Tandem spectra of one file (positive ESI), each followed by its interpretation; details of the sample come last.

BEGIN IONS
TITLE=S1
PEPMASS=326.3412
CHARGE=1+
97.1003 7 C7H13+
111.1168 4 C8H15+
129.0752 6
161.1354 4
167.1093 6
168.8921 8
186.2260 10
215.1354 7
256.2660 5
284.2316 5
284.2960 100 C18H38NO+
285.2556 5
285.2973 19
286.2733 6
286.2993 10
305.7851 6
310.3065 7
324.2857 5
324.3277 6
326.3418 100 C21H44NO+ precursor
END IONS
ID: Composition C21H44NO+; not identified further. Observed at 507 s.
Ranked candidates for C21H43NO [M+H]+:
- N-propyloctadecanamide, CCCCCCCCCCCCCCCCCC(=O)NCCC, p=0.13
- something else, p=0.87

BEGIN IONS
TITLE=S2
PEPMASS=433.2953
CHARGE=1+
121.1014 6 C9H13+
125.0963 6 C8H13O+
145.1017 15 C11H13+
146.1011 5
147.1215 12
149.1303 5
159.1150 5
161.1323 7 C12H17+
177.1677 7
187.1487 5 C14H19+
199.1480 13 C15H19+
201.1640 9 C15H21+
213.1655 11
227.1441 5 C16H19O+
295.2091 4
309.2575 71 C23H33+
310.2637 17
319.2436 6 C24H31+
337.2529 26 C24H33O+
355.2630 100 C24H35O2+
356.2683 22
357.2665 8
378.2977 6
415.2832 62 C26H39O4+
415.3552 5
416.2891 23
431.3218 6
433.2969 11 C26H41O5+ precursor
END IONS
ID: Likely formula C26H40O5 ([M+H]+, ion C26H41O5+). Class: Steroids and steroid derivatives. Observed at 362 s.
Ranked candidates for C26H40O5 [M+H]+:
- CC(=O)OC1CCC2(C)C(CCC3C2CC(=O)C2(C)C(C(C)CCC(=O)O)CCC32)C1, p=0.44
- something else, p=0.56

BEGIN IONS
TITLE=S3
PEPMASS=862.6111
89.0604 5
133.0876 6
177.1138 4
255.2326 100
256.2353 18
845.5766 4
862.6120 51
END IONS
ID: Not annotated. Observed at 407 s.

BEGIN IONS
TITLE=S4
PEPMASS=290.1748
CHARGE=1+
84.0843 4
100.0765 6 C5H10NO+
107.0871 6
109.1040 4
112.0773 5
121.1050 4
123.0447 100 C7H7O2+
123.1162 9 C9H15+
124.0554 4
133.1007 25 C10H13+
134.1066 4
151.1128 22
153.1292 9
166.0866 4 C9H12NO2+
167.8432 4
168.1385 47 C10H18NO+
169.1430 18
179.0644 6
180.1389 4 C11H18NO+
213.1517 4
223.1193 6
223.8817 4
227.2222 5
260.1304 8
269.1344 4
273.1749 5
278.1469 6
290.1739 19 C17H24NO3+ precursor
END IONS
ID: Composition C17H24NO3+; not identified further. Observed at 264 s.

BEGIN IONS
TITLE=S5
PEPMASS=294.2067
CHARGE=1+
123.0443 88 C7H7O2+
124.0476 6
172.1697 100 C10H22NO+
173.1734 9
184.1692 8 C11H22NO+
294.2062 18 C17H28NO3+ precursor
END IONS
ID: Likely formula C17H27NO3 ([M+H]+, ion C17H28NO3+). Class: Phenols. Observed at 299 s.
Ranked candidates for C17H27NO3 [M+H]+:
- N-[(3,4-dihydroxyphenyl)methyl]decanamide, CCCCCCCCCC(=O)NCc1ccc(O)c(O)c1, p=0.22
- N-[(3,4-dihydroxyphenyl)methyl]-8-methylnonanamide, CC(C)CCCCCCC(=O)NCc1ccc(O)c(O)c1 (in silico), p=0.03
- something else, p=0.75

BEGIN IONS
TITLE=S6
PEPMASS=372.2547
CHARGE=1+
79.0534 1 C6H7+
81.0715 1
93.0699 1 C7H9+
95.0497 1 C6H7O+
95.0842 1
107.0501 2 C7H7O+
119.0863 1 C9H11+
121.1020 2 C9H13+
123.0434 16 C7H7O2+
131.0491 3 C9H7O+
133.0646 1 C9H9O+
133.1024 1
137.0227 5 C7H5O3+
149.0593 5 C9H9O2+
157.0638 1
161.0630 2
163.0749 3 C10H11O2+
175.0747 3 C11H11O2+
177.1243 4
189.0940 1
250.2165 1 C16H28NO+
271.1674 1
281.1512 1
299.1621 3
300.1736 1
334.3015 1
370.2948 1
372.2538 100 C23H34NO3+ precursor
END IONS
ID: Composition C23H34NO3+; not identified further. Observed at 341 s.

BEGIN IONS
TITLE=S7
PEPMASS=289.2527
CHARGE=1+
81.0702 16 C6H9+
93.0702 5 C7H9+
95.0858 17 C7H11+
105.0697 6 C8H9+
107.0846 10 C8H11+
109.1016 13 C8H13+
119.0853 11 C9H11+
121.1011 27 C9H13+
123.1171 13 C9H15+
135.1169 13 C10H15+
137.1318 6 C10H17+
139.1121 6 C9H15O+
147.1174 7 C11H15+
149.1329 24 C11H17+
159.1165 7 C12H15+
161.1331 13 C12H17+
163.1487 13 C12H19+
165.1275 6 C11H17O+
175.1472 15
187.1505 5
189.1663 5
191.1813 5
201.1625 6
215.1810 7
231.2119 16
271.2418 58 C20H31+
272.2466 16
289.2526 100 C20H33O+ precursor
END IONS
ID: Composition C20H33O+; not identified further. Observed at 361 s.

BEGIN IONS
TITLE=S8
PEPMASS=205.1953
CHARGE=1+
81.0707 7 C6H9+
94.9243 9
95.0848 8 C7H11+
98.1013 7
105.0696 14 C8H9+
121.0493 7
121.1015 100 C9H13+
122.1065 8
135.1157 13
145.1009 7
148.1007 6
149.1345 13
177.1662 12
195.1557 5
205.1967 31 C15H25+ precursor
END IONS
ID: Composition C15H25+; not identified further. Observed at 293 s.

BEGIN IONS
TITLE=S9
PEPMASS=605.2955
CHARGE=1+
89.0602 15
99.0776 8
126.0221 8
133.0854 11
148.0747 16 C7H8N4+•
149.1338 8
166.0883 55
167.0924 13
168.1039 10
199.1257 11
201.1392 9 C13H17N2+
212.1180 8 C13H14N3+
229.1316 12
230.1378 10
255.1174 12 C20H15+
271.1435 25 C16H19N2O2+
273.1238 21 C15H17N2O3+
289.1535 100 C16H21N2O3+
290.1588 26
291.1729 72 C19H21N3+•
292.1704 12 C20H22NO+
293.1784 10
299.1374 11 C14H21NO6+•
589.2948 7
602.3729 8
603.3260 13
603.4061 8
605.2927 28 C33H41N4O7+ precursor
END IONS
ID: Composition C33H41N4O7+; not identified further. Class: Tetrapyrroles and derivatives. Observed at 269 s.

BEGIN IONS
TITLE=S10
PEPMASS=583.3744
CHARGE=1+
123.0446 40 C7H7O2+
135.1175 7 C10H15+
153.1279 15 C10H17O+
170.1544 27 C10H20NO+
171.1571 5
182.1532 10 C11H20NO+
292.1912 100 C17H26NO3+
293.1959 21
299.1400 23 C17H19N2O3+
581.3596 3
END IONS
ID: Composition C34H51N2O6+; not identified further. Class: Phenols. Observed at 283 s.

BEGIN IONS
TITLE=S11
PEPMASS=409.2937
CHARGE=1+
100.8562 12
109.1068 10
117.0700 16 C9H9+
121.1031 16
133.1007 10 C10H13+
145.1014 25 C11H13+
149.1337 18
153.1321 9
159.1167 14 C12H15+
161.1109 10
161.1322 14 C12H17+
175.1488 12 C13H19+
195.1230 14 C8H19O5+
199.1486 24 C15H19+
211.1505 14
238.1710 12
259.1715 15
265.1295 10
321.6918 10
337.2521 13 C24H33O+
338.2559 15
355.2630 100 C24H35O2+
356.2545 11
357.2137 11
373.2735 73 C24H37O3+
374.2801 20 C24H38O3+•
391.2667 11
407.2267 14
END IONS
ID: Composition C24H41O5+; not identified further. Class: Steroids and steroid derivatives. Observed at 274 s.
Ranked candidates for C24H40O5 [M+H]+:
- Muricholic acid, CC(CCC(=O)O)C1CCC2C3C(O)C(O)C4CC(O)CCC4(C)C3CCC12C, p=0.10
- 3a,7a,14a-(OH)3-5b-cholanic acid, CC(CCC(=O)O)C1CCC2(O)C3C(O)CC4CC(O)CCC4(C)C3CCC12C, p=0.05
- CC(CCC(=O)O)C1CC(O)C2C3CCC4CC(O)CCC4(C)C3C(O)CC12C, p=0.04
- cholic acid, CC(CCC(=O)O)C1CCC2C3C(O)CC4CC(O)CCC4(C)C3CC(O)C12C, p=0.03
- something else, p=0.78

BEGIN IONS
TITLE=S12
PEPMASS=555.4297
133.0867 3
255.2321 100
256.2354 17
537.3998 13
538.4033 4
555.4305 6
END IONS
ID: Not annotated. Observed at 415 s.

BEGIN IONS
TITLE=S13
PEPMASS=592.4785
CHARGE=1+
117.0569 3
171.1381 100 C10H19O2+
172.1425 6
175.1337 5 C9H19O3+
199.1704 68
200.1734 5
227.2005 53 C14H27O2+
228.2050 9
255.2321 94 C16H31O2+
256.2338 17
310.3078 4
311.2953 3
592.4803 54 C32H66NO8+ precursor
END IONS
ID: Likely formula C32H62O8 ([M+NH4]+, ion C32H66NO8+). Class: Glycerolipids. Observed at 523 s.
Ranked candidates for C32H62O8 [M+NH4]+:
- CCCCCCCCCCCCCC(=O)OCCOCCOCCOCCOCCOC(=O)CCCCCCC (in silico), p=0.20
- CCCCCCCCCCCC(=O)OCCOCCOCCOCCOCCOC(=O)CCCCCCCCC, p=0.04
- something else, p=0.76

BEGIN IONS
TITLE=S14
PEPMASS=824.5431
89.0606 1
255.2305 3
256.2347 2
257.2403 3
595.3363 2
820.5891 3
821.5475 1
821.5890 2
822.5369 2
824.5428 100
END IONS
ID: No annotation. Observed at 410 s.

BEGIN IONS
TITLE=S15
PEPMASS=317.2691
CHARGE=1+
81.0702 24 C6H9+
83.0862 67 C6H11+
95.0858 25 C7H11+
97.1009 29 C7H13+
109.1035 20
111.1166 51 C8H15+
121.1018 53 C9H13+
123.1165 28 C9H15+
125.1319 28 C9H17+
135.1152 33
137.1315 39
147.1180 19
149.1322 25 C11H17+
169.1221 17 C10H17O2+
175.1488 15
179.1427 54
179.1808 20
181.1559 23
193.1635 16
199.1738 14
221.2288 15
225.1836 23
241.1796 20
245.2253 53 C18H29+
263.2359 100 C18H31O+
264.2366 27
281.2417 22
299.2568 41 C18H35O3+
END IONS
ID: Composition C18H37O4+; not identified further. Class: Fatty Acyls. Observed at 303 s.

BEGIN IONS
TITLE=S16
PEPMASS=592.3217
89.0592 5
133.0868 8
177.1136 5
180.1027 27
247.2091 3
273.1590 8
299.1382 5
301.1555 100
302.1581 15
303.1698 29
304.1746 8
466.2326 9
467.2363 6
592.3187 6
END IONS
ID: Not annotated. Observed at 366 s.

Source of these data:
Species: Homo sapiens
MS platform: maXis
Study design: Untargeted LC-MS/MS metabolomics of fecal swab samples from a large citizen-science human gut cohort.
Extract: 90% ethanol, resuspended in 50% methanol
Clinical group: unhealthy (not otherwise specified)
Material: feces
Data set: AmericanGut3K dataset
MassIVE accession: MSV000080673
